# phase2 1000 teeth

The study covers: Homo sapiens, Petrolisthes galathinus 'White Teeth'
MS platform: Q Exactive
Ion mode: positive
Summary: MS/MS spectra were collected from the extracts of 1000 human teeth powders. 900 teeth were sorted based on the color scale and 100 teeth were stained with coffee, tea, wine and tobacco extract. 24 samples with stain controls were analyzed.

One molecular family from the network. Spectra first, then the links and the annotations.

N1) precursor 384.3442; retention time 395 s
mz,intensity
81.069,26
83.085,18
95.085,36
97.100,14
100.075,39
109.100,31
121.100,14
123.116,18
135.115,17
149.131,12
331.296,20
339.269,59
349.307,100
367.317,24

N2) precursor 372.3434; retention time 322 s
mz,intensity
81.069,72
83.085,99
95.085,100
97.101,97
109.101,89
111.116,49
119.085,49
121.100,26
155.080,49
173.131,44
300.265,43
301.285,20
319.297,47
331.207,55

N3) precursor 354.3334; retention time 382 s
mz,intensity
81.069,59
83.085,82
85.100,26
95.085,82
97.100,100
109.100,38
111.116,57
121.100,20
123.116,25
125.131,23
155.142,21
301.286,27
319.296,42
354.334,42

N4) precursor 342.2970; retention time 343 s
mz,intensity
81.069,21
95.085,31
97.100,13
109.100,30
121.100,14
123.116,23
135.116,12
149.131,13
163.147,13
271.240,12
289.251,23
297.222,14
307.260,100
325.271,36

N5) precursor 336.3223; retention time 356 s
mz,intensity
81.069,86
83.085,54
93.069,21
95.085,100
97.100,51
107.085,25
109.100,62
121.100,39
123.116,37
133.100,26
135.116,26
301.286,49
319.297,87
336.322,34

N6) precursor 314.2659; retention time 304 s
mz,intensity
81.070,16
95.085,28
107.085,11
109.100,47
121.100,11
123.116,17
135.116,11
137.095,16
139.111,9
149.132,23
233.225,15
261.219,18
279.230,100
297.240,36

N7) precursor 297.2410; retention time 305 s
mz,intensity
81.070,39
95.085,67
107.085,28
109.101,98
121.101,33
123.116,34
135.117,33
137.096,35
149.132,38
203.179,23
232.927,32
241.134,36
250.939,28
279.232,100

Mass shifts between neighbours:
N3 vs N5: delta m/z 18.011, +H2O
N1 vs N5: delta m/z 48.022, +CH4O2
N2 vs N5: delta m/z 36.021, +H4O2
N1 vs N4: delta m/z 42.047, +C3H6
N4 vs N6: delta m/z 28.031, +C2H4
N6 vs N7: delta m/z 17.025, +H3N

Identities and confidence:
N5: C22H42NO+; most likely C22H41NO as [M+H]+. No structure assigned.
N3: Ion formula C22H44NO2+; adduct and structure open. Estimated probability 0.96.
N1: Ion formula C23H46NO3+; adduct and structure open. Estimated probability 1.00.
N2: Ion formula probably C22H46NO3+.
N4: C20H40NO3+; most likely C20H36O3 as [M+NH4]+. No structure assigned.
N6: Ion formula C18H36NO3+; adduct and structure open. Estimated probability 1.00.
N7: Ion formula C18H33O3+; adduct and structure open. Estimated probability 1.00.
